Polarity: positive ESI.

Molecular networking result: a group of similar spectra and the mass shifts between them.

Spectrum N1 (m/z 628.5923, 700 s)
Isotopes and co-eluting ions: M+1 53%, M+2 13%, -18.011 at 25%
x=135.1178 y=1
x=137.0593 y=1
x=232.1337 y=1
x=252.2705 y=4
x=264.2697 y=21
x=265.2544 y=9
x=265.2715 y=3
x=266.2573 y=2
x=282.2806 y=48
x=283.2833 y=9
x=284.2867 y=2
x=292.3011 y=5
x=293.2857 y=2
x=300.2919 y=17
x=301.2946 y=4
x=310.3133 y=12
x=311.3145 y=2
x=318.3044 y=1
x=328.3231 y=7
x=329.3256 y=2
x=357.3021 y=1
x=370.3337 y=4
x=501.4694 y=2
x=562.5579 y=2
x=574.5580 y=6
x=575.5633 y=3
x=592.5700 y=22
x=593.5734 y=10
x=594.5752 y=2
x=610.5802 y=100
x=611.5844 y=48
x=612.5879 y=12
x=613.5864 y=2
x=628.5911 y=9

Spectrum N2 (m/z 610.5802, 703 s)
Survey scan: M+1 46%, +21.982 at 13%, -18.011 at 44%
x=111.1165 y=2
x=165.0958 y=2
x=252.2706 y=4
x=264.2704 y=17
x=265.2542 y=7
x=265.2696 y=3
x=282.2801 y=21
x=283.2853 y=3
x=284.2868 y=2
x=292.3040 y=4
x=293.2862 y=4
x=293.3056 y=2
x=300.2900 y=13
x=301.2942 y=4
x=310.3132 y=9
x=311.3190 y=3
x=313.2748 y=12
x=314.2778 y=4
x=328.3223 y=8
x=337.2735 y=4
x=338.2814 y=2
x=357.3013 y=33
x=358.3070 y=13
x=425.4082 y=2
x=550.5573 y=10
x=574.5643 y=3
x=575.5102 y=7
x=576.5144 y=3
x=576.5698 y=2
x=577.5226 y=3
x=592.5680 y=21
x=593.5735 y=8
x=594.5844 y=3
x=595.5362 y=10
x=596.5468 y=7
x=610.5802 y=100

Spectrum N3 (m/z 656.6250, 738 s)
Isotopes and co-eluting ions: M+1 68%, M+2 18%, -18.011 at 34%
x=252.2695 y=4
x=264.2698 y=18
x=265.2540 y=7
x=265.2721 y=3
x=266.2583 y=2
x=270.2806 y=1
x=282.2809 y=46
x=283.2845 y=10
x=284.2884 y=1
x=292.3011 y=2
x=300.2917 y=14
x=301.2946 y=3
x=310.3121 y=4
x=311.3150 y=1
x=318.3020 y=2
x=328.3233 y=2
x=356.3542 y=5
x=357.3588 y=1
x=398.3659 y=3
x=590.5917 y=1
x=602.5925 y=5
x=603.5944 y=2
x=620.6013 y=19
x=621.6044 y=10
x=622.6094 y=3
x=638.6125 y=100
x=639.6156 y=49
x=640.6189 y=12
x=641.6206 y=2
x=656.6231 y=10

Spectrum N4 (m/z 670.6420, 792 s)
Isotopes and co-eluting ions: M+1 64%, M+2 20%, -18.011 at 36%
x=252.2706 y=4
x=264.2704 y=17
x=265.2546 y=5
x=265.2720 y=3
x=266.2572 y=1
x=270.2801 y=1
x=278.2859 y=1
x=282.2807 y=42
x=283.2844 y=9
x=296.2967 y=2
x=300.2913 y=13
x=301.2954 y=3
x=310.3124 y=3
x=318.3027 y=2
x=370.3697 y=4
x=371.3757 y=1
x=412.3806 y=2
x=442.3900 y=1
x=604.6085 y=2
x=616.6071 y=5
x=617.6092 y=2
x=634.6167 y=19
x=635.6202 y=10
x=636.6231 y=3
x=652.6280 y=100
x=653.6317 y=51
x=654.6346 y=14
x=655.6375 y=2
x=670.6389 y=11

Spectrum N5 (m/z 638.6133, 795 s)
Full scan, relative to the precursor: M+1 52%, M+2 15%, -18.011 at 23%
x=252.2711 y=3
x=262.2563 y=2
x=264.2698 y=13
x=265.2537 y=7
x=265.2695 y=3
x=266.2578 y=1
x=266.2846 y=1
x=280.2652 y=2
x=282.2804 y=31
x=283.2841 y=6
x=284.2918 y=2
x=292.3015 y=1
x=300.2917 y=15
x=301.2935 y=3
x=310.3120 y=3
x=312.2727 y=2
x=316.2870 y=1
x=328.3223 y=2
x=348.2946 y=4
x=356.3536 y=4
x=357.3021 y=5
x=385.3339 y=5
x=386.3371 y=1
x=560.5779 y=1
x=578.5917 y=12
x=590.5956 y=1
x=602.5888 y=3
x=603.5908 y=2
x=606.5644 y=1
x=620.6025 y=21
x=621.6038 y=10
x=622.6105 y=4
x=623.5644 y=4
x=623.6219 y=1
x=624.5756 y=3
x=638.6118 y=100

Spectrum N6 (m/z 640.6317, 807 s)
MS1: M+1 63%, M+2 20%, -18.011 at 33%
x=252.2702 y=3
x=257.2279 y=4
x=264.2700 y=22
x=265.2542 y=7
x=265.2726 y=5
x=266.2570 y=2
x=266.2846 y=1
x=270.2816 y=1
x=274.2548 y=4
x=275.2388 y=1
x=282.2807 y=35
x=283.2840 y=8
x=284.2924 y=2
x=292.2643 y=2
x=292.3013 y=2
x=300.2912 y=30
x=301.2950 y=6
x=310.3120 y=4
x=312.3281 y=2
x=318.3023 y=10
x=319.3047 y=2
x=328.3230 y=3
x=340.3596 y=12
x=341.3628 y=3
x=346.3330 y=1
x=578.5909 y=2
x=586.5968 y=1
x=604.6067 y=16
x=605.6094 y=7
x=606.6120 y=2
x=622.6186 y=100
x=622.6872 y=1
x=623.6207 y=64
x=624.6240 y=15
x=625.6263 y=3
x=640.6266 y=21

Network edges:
N3 vs N1: delta m/z 28.0327, +C2H4
N4 vs N3: delta m/z 14.0170, +CH2
N3 vs N6: delta m/z 15.9933, +O
N3 vs N5: delta m/z 18.0117, +H2O
N5 vs N2: delta m/z 28.0331, +C2H4

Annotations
N1: Likely formula C38H77NO5 ([M+H]+, ion C38H78NO5+).
N3: Peaks explained: 638.6125 C40H80NO4+, 620.6013 C40H78NO3+, 282.2809 C18H36NO+. The ion is C40H82NO5+. Class: Sphingolipids.
N4: Main product ions: 652.6280 C41H82NO4+, 634.6167 C41H80NO3+, 282.2807 C18H36NO+. Likely formula C41H83NO5 ([M+H]+, ion C41H84NO5+).
N6: Fragment formulas: 622.6186 C40H80NO3+, 300.2912 C18H38NO2+, 282.2807 C18H36NO+, 264.2700 C18H34N+. Likely formula C40H81NO4 ([M+H]+, ion C40H82NO4+).
N5: The ion is C40H80NO4+.
N2: Fragment formulas: 592.5680 C38H74NO3+, 357.3013 C21H41O4+, 282.2801 C18H36NO+. The ion is C38H76NO4+. Possibly an in-source product of N1.
